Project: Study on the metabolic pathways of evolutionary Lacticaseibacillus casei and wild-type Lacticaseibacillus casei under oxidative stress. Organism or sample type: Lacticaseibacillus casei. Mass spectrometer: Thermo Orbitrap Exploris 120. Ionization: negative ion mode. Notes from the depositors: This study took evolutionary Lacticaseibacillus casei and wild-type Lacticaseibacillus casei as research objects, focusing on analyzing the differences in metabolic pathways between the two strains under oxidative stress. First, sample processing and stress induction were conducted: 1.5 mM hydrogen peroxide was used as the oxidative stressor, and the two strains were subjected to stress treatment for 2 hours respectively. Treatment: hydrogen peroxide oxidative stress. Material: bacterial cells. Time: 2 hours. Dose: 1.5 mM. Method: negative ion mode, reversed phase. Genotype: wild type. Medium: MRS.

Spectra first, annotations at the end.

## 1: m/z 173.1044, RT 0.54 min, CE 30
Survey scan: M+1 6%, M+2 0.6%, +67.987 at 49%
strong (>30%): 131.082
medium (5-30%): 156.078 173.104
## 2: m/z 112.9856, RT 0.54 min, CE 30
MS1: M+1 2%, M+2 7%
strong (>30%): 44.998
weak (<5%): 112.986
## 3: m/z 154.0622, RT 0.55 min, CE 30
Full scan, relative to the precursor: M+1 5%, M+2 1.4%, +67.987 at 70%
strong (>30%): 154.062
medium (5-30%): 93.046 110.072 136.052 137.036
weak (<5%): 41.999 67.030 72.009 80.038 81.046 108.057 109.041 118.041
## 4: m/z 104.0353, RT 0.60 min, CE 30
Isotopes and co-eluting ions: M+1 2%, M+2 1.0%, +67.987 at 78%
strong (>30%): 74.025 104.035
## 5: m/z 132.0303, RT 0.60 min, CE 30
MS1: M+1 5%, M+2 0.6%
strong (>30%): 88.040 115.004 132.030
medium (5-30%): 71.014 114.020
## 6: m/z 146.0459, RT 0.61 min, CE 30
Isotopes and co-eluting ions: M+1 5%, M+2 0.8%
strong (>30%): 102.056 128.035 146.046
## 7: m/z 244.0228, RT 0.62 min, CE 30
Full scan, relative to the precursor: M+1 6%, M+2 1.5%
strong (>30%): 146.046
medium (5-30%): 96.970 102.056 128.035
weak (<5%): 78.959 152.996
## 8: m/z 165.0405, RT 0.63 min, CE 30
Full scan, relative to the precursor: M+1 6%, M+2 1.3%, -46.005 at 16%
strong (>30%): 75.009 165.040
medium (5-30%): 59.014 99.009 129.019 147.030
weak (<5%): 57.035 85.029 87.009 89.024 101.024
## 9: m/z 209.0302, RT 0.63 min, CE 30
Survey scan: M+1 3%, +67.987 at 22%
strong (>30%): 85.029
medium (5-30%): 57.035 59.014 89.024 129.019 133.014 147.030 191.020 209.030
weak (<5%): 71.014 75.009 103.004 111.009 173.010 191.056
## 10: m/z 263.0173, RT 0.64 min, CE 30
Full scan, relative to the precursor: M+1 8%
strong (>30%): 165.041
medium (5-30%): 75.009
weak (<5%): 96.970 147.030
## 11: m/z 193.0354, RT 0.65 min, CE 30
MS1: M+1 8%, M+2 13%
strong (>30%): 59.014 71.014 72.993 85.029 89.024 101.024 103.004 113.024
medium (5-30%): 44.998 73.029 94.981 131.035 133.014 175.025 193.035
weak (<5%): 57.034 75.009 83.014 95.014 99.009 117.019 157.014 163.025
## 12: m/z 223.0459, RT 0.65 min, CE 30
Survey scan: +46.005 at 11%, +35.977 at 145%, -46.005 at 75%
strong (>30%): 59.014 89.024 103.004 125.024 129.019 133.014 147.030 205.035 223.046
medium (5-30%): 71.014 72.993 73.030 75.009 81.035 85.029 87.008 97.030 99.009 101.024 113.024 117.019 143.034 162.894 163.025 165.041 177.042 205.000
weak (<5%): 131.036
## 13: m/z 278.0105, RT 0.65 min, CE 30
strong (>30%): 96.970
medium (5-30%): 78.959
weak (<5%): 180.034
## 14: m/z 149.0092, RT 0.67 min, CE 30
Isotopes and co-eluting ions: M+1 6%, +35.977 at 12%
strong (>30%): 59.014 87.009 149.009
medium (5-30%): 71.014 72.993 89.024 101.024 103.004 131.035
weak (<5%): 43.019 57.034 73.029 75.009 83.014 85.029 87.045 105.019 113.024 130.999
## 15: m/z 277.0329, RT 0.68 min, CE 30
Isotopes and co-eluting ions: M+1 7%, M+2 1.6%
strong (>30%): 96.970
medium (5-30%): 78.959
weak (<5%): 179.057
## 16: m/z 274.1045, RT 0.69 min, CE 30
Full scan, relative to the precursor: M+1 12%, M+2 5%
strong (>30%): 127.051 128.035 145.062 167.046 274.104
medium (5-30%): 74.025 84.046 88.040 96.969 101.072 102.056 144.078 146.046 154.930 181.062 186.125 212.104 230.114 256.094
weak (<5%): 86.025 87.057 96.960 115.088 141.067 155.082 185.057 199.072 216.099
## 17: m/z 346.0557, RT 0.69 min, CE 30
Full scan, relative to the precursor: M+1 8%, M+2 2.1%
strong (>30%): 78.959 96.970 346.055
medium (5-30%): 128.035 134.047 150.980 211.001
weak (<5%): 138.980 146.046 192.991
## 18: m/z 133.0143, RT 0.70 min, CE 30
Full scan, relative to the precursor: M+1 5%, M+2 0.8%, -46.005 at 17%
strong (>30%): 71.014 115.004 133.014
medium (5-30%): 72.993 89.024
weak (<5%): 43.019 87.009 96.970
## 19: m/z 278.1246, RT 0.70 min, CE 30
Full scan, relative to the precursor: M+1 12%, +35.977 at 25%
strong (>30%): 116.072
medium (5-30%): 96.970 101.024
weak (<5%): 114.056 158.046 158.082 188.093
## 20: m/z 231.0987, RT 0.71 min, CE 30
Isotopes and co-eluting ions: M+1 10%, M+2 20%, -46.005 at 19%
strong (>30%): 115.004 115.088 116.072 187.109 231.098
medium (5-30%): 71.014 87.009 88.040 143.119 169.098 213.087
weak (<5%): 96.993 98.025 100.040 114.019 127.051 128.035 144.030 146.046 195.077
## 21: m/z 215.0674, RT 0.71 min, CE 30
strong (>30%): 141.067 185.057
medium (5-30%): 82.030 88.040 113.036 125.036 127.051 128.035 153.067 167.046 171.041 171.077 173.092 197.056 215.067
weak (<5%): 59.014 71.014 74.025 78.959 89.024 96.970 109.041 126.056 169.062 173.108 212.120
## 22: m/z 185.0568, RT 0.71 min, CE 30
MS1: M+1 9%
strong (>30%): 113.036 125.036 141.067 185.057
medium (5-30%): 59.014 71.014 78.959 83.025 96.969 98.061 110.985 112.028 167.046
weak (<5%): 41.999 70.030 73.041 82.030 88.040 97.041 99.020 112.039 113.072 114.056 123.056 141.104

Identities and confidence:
1 (173.1044): Arginine, NC(N)=NCCCC(N)C(=O)O; C6H14N4O2, [M-H]-. No standard was run. Class: Carboxylic acids and derivatives. (p = 0.92).
Possible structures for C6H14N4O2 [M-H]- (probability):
  Arginine, NC(N)=NCCCC(N)C(=O)O 92%
  not listed 8%
Peak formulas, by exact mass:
  131.082 C5H11N2O2-
  156.078 C6H10N3O2-
  173.104 precursor
2 (112.9856): Ion formula C2H2NaO4-; adduct and structure open. This ion alone may not settle the call. (p = 0.92).
Peak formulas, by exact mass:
  44.998 CHO2-
  112.986 precursor
3 (154.0622): C6H9N3O2, seen as [M-H]-. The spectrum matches histidine, NC(Cc1c[nH]cn1)C(=O)O (MSI level 2). Compound class: Carboxylic acids and derivatives.
Peak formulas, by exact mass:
  41.999 CNO-
  67.030 C3H3N2-
  72.009 C2H2NO2-
  81.046 C4H5N2- from *Cc1c[nH]cn1
  93.046 C5H5N2-
  108.057 C5H6N3-
  109.041 C5H5N2O-
  110.072 C5H8N3-
  136.052 C6H6N3O-
  137.036 C6H5N2O2-
  154.062 precursor
4 (104.0353): SERINE, NC(CO)C(=O)O; C3H7NO3, [M-H]-. No standard was run. Class: Carboxylic acids and derivatives. (p = 0.91).
Possible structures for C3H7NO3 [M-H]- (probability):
  SERINE, NC(CO)C(=O)O 91%
  not listed 9%
Peak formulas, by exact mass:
  74.025 C2H4NO2- glycinate
  104.035 precursor
5 (132.0303): Aspartic acid, NC(CC(=O)O)C(=O)O; C4H7NO4, [M-H]-. No standard was run. Class: Carboxylic acids and derivatives.
Possible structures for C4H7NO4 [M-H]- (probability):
  Aspartic acid, NC(CC(=O)O)C(=O)O 97%
  not listed 3%
Peak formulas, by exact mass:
  71.014 C3H3O2-
  88.040 C3H6NO2-
  114.020 C4H4NO3-
  115.004 C4H3O4-
  132.030 precursor
6 (146.0459): glutamic acid, NC(CCC(=O)O)C(=O)O; C5H9NO4, [M-H]-. No standard was run. Class: Carboxylic acids and derivatives.
Possible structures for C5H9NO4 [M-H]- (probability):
  glutamic acid, NC(CCC(=O)O)C(=O)O 96%
  not listed 4%
Peak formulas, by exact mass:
  102.056 C4H8NO2-
  128.035 C5H6NO3-
  146.046 precursor
7 (244.0228): Best ion formula, uncertain: C5H11NO8P-. Class: Carboxylic acids and derivatives. (p = 0.72).
Peak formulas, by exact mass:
  96.970 H2O4P-
  102.056 C4H8NO2-
  128.035 C5H6NO3-
  146.046 C5H8NO4-
8 (165.0405): Ion formula C5H9O6-; adduct and structure open. Class: Organooxygen compounds.
Peak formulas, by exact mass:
  57.035 C3H5O-
  59.014 C2H3O2-
  75.009 C2H3O3-
  85.029 C4H5O2-
  87.009 C3H3O3-
  89.024 C3H5O3-
  99.009 C4H3O3-
  129.019 C5H5O4-
  147.030 C5H7O5-
  165.040 precursor
9 (209.0302): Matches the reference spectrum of Mucic acid. Formula C6H10O8, ion [M-H]-, structure O=C(O)C(O)C(O)C(O)C(O)C(=O)O. (Organooxygen compounds).
Peak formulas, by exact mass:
  57.035 C3H5O-
  59.014 C2H3O2- acetate or sugar cross-ring ion
  71.014 C3H3O2-
  75.009 C2H3O3-
  85.029 C4H5O2-
  89.024 C3H5O3-
  103.004 C3H3O4-
  129.019 C5H5O4-
  133.014 C4H5O5- from *C(O)C(O)C(O)C(=O)O
  147.030 C5H7O5-
  191.020 C6H7O7-
  209.030 precursor
10 (263.0173): Formula only (level 4): C5H13O10P, [M-H]-.
Peak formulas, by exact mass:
  75.009 C2H3O3-
  165.041 C5H9O6-
11 (193.0354): Ion formula C6H9O7-; adduct and structure open. Class: Organooxygen compounds.
Peak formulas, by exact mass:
  44.998 CHO2-
  57.034 C3H5O-
  59.014 C2H3O2-
  71.014 C3H3O2-
  72.993 C2HO3-
  73.029 C3H5O2-
  85.029 C4H5O2-
  89.024 C3H5O3-
  95.014 C5H3O2-
  101.024 C4H5O3-
  103.004 C3H3O4-
  113.024 C5H5O3-
  131.035 C5H7O4-
  133.014 C4H5O5-
  157.014 C6H5O5-
  175.025 C6H7O6-
  193.035 precursor
12 (223.0459): Ion formula C7H11O8-; adduct and structure open. (p = 1.00).
Peak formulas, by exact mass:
  59.014 C2H3O2-
  71.014 C3H3O2-
  72.993 C2HO3-
  73.030 C3H5O2-
  75.009 C2H3O3-
  81.035 C5H5O-
  85.029 C4H5O2-
  87.008 C3H3O3-
  89.024 C3H5O3-
  97.030 C5H5O2-
  99.009 C4H3O3-
  101.024 C4H5O3-
  103.004 C3H3O4-
  113.024 C5H5O3-
  117.019 C4H5O4-
  125.024 C6H5O3-
  129.019 C5H5O4-
  131.036 C5H7O4-
  133.014 C4H5O5-
  143.034 C6H7O4-
  147.030 C5H7O5-
  163.025 C5H7O6-
  165.041 C5H9O6-
  205.035 C7H9O7-
  223.046 precursor
13 (278.0105): C5H13NO8PS-; most likely C5H14NO8PS as [M-H]-. No structure assigned.
Possible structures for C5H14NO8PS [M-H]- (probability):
  CS(=O)(=O)NCC(O)C(O)COP(=O)(O)O (in silico) 8%
  O=P(O)(O)OCC(O)CNCCS(=O)(=O)O (in silico) 6%
  not listed 86%
Peak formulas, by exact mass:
  78.959 O3P-
  96.970 H2O4P-
14 (149.0092): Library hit: Tartaric acid; C4H6O6; [M-H]-; O=C(O)C(O)C(O)C(=O)O. Belongs to Organic oxygen compounds / Organooxygen compounds.
Peak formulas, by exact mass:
  43.019 C2H3O-
  59.014 C2H3O2- acetate or sugar cross-ring ion
  72.993 C2HO3-
  75.009 C2H3O3-
  87.009 C3H3O3-
  103.004 C3H3O4-
  105.019 C3H5O4-
  130.999 C4H3O5-
  149.009 precursor
15 (277.0329): C6H14O10P-; most likely C6H15O10P as [M-H]-. No structure assigned. Class: Organic phosphoric acids and derivatives. (p = 0.97).
Possible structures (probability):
  O=P(O)(O)OC(O)C(O)C(O)C(O)C(O)CO as [M-H]- 18%
  Xylitol 5-phosphate, O=P(O)(O)OCC(O)C(O)C(O)CO as [M+HCOO]- 6%
  O=P(O)(O)OCC(O)C(O)C(O)C(O)C(O)O as [M-H]- (in silico) 3%
  not listed 73%
Peak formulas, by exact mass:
  78.959 O3P-
  96.970 H2O4P-
16 (274.1045): C10H16N3O6-; most likely C10H17N3O6 as [M-H]-. No structure assigned. (p = 1.00).
Possible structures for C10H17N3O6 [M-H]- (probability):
  Ala-Gly-Glu, CC(N)C(=O)NCC(=O)NC(CCC(=O)O)C(=O)O 18%
  Gly-Ala-Glu, CC(NC(=O)CN)C(=O)NC(CCC(=O)O)C(=O)O 4%
  not listed 78%
Peak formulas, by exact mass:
  74.025 C2H4NO2-
  84.046 C4H6NO-
  88.040 C3H6NO2-
  101.072 C4H9N2O-
  102.056 C4H8NO2-
  127.051 C5H7N2O2-
  128.035 C5H6NO3-
  144.078 C5H10N3O2-
  145.062 C5H9N2O3-
  146.046 C5H8NO4-
  167.046 C7H7N2O3-
  181.062 C8H9N2O3-
  186.125 C8H16N3O2-
  212.104 C9H14N3O3-
  230.114 C9H16N3O4-
  256.094 C10H14N3O5-
  274.104 precursor
17 (346.0557): Ion formula C10H13N5O7P-; adduct and structure open. Class: Purine nucleotides. (p = 1.00).
Peak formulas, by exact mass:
  78.959 O3P-
  96.970 H2O4P-
  128.035 C5H6NO3-
  134.047 C5H4N5-
  150.980 C3H4O5P-
  211.001 C5H8O7P-
  346.055 precursor
18 (133.0143): Neutral formula C4H6O5 ([M-H]-); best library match Malic acid, SMILES O=C(O)CC(O)C(=O)O. (Hydroxy acids and derivatives) Co-elutes with 12, which gives this ion as a fragment: possibly formed in the source.
Peak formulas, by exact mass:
  43.019 C2H3O-
  71.014 C3H3O2-
  72.993 C2HO3-
  87.009 C3H3O3-
  89.024 C3H5O3-
  115.004 C4H3O4-
  133.014 precursor
19 (278.1246): Ion formula C11H20NO7-; adduct and structure open.
Peak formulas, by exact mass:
  101.024 C4H5O3-
  116.072 C5H10NO2-
20 (231.0987): Ion formula C9H15N2O5-; adduct and structure open. Class: Carboxylic acids and derivatives.
Peak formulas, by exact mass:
  71.014 C3H3O2-
  87.009 C3H3O3-
  88.040 C3H6NO2-
  115.004 C4H3O4-
  115.088 C5H11N2O-
  116.072 C5H10NO2-
  128.035 C5H6NO3-
  143.119 C7H15N2O-
  169.098 C8H13N2O2-
  187.109 C8H15N2O3-
  213.087 C9H13N2O4-
  231.098 precursor
21 (215.0674): C8H11N2O5-; most likely C8H12N2O5 as [M-H]-. No structure assigned. Class: Carboxylic acids and derivatives. (p = 0.99).
Possible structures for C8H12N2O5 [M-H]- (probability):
  O=C1CCC(C(=O)NC(CO)C(=O)O)N1 22%
  3-[5-(hydroxymethyl)-3,6-dioxopiperazin-2-yl]propanoic acid, O=C(O)CCC1NC(=O)C(CO)NC1=O (in silico) 8%
  not listed 70%
Peak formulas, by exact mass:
  71.014 C3H3O2-
  74.025 C2H4NO2-
  82.030 C4H4NO-
  88.040 C3H6NO2-
  113.036 C4H5N2O2-
  125.036 C5H5N2O2-
  127.051 C5H7N2O2-
  128.035 C5H6NO3-
  141.067 C6H9N2O2-
  153.067 C7H9N2O2-
  167.046 C7H7N2O3-
  171.041 C6H7N2O4-
  171.077 C7H11N2O3-
  185.057 C7H9N2O4-
  197.056 C8H9N2O4-
  215.067 precursor
22 (185.0568): Ion formula C7H9N2O4-; adduct and structure open. Class: Carboxylic acids and derivatives. (p = 1.00).
Peak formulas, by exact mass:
  59.014 C2H3O2-
  71.014 C3H3O2-
  73.041 C2H5N2O-
  83.025 C3H3N2O-
  88.040 C3H6NO2-
  98.061 C5H8NO-
  113.036 C4H5N2O2-
  113.072 C5H9N2O-
  125.036 C5H5N2O2-
  141.067 C6H9N2O2-
  167.046 C7H7N2O3-
  185.057 precursor
